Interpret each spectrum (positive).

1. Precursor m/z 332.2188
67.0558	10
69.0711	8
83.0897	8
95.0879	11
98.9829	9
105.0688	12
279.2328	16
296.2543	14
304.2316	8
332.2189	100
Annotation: The ion is C18H31NNaO3+. Another ion of the same compound would help confirm this. RT = 334 s.
Annotated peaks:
67.0558 = C5H7+
69.0711 = C5H9+
279.2328 = C18H31O2+ (loss of NNaO)
332.2189 = precursor

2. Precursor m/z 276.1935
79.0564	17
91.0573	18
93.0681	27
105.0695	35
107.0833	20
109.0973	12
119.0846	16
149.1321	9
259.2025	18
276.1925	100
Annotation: The ion is C15H27NNaO2+. Another ion of the same compound would help confirm this. RT = 338 s.
Annotated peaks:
105.0695 = C8H9+
149.1321 = C11H17+
276.1925 = precursor

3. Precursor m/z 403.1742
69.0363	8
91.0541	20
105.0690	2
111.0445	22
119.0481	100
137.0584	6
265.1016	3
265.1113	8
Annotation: Ion C22H27O7+, likely [M+H]+ of C22H26O7; structure open. Class: Benzene and substituted derivatives. RT = 340 s.
Candidates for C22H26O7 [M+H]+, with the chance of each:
Cc1ccc(C2OC3COC(c4ccc(CO)cc4)OC3C(C(O)CO)O2)cc1 (in silico) (0.06)
Cc1ccc(C2OCC3OC(c4ccc(CO)cc4)OC(C(O)CO)C3O2)cc1 (in silico) (0.04)
Cc1ccc(C(=O)OCC(O)C(O)C(O)C2COC(c3ccc(C)cc3)O2)cc1 (in silico) (0.04)
something else (0.86)
Annotated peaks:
91.0541 = C7H7+
111.0445 = C6H7O2+
119.0481 = C8H7O+
137.0584 = C8H9O2+

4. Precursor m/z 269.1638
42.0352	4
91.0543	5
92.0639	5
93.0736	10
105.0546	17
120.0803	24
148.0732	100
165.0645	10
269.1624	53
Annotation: Putatively Michler`s ketone (C17H20N2O, [M+H]+): CN(C)c1ccc(C(=O)c2ccc(N(C)C)cc2)cc1 No standard was run, so an isomer is possible. (Benzenoids / Benzene and substituted derivatives). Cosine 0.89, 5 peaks. RT = 340 s.
Annotated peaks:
91.0543 = C7H7+
120.0803 = C8H10N+ (piece *c1ccc(N(C)C)cc1)
269.1624 = precursor

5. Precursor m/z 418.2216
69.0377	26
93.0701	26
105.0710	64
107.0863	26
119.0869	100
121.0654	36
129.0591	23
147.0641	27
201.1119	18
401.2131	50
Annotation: The ion is C23H32NO6+. RT = 344 s.
Candidates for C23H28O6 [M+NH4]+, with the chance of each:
Cc1ccc(C2OCC3OC(c4ccc(C)c(C)c4)OC(C(O)CO)C3O2)cc1 (0.05)
CCc1ccc(C2OC3COC(c4ccc(C)cc4)OC3C(C(O)CO)O2)cc1 (0.05)
something else (0.90)
Annotated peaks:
93.0701 = C7H9+
105.0710 = C8H9+
107.0863 = C8H11+
119.0869 = C9H11+
121.0654 = C8H9O+
147.0641 = C6H11O4+
201.1119 = C10H17O4+

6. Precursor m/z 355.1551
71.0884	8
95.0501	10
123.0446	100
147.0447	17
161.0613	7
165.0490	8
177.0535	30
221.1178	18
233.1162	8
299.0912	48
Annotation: Ion C21H23O5+, likely [M+H]+ of C21H22O5; structure open. RT = 345 s.
Candidates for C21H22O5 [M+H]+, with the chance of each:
Dehydroglyasperin C, COc1c2c(cc(O)c1CC=C(C)C)OCC(c1ccc(O)cc1O)=C2 (0.09)
Edudiol, COc1c(CC=C(C)C)c(O)cc2c1C1Oc3cc(O)ccc3C1CO2 (0.08)
COc1c2c(cc3c1C1Oc4cc(O)ccc4C1CO3)OC(C)(C)CC2 (in silico) (0.04)
something else (0.79)
Annotated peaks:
95.0501 = C6H7O+
123.0446 = C7H7O2+
147.0447 = C9H7O2+
161.0613 = C10H9O2+
177.0535 = C10H9O3+
221.1178 = C13H17O3+
233.1162 = C14H17O3+
299.0912 = C17H15O5+ (loss of C4H8)

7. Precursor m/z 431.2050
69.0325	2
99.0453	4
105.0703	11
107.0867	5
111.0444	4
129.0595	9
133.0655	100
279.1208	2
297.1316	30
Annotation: Ion C24H31O7+, likely [M+H]+ of C24H30O7; structure open. Class: Benzene and substituted derivatives. RT = 353 s.
Annotated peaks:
105.0703 = C8H9+
107.0867 = C8H11+
111.0444 = C6H7O2+
133.0655 = C9H9O+
297.1316 = C15H21O6+

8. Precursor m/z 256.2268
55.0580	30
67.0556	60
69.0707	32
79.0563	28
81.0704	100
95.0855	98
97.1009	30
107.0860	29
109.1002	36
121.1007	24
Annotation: The ion is C15H30NO2+. RT = 364 s.
Annotated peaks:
67.0556 = C5H7+
69.0707 = C5H9+
81.0704 = C6H9+
95.0855 = C7H11+
97.1009 = C7H13+
107.0860 = C8H11+
109.1002 = C8H13+
121.1007 = C9H13+

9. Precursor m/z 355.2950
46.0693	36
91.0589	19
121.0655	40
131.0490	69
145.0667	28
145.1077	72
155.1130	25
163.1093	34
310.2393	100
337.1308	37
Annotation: The ion is C20H39N2O3+. Another ion of the same compound would help confirm this. RT = 368 s.
Annotated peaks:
121.0655 = C8H9O+
131.0490 = C9H7O+
163.1093 = C6H15N2O3+
310.2393 = C18H32NO3+ (loss of C2H7N)

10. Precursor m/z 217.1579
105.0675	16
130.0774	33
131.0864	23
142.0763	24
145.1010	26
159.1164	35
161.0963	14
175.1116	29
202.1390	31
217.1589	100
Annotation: The ion is C15H21O+. RT = 374 s.
Annotated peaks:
131.0864 = C10H11+ (loss of C5H10O)
145.1010 = C11H13+ (loss of C4H8O)
159.1164 = C12H15+ (loss of C3H6O)
161.0963 = C11H13O+ (loss of C4H8)
175.1116 = C12H15O+ (loss of C3H6)
217.1589 = precursor

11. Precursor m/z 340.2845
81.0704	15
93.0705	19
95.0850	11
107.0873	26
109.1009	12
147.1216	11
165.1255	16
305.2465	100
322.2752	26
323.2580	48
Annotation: The ion is C20H38NO3+. RT = 378 s.
Annotated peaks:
81.0704 = C6H9+
93.0705 = C7H9+
95.0850 = C7H11+
109.1009 = C8H13+
305.2465 = C20H33O2+ (loss of H2O + NH3)
322.2752 = C20H36NO2+ (loss of H2O)
323.2580 = C20H35O3+ (loss of NH3)

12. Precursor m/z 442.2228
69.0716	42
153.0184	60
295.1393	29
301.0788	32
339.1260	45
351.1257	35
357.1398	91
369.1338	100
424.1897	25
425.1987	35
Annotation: The ion is C25H32NO6+. RT = 380 s.
Annotated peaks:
69.0716 = C5H9+
153.0184 = C7H5O4+
369.1338 = C21H21O6+ (loss of C4H11N)
425.1987 = C25H29O6+ (loss of NH3)

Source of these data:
Source given for the study: unidentified soil organisms
Mass spectrometer: TripleTOF 5600
Method: positive mode, TripleTOF 5600
Material: soil
Dataset: Nitrogen deposition soil samples
Tags: untargeted soil metabolomics
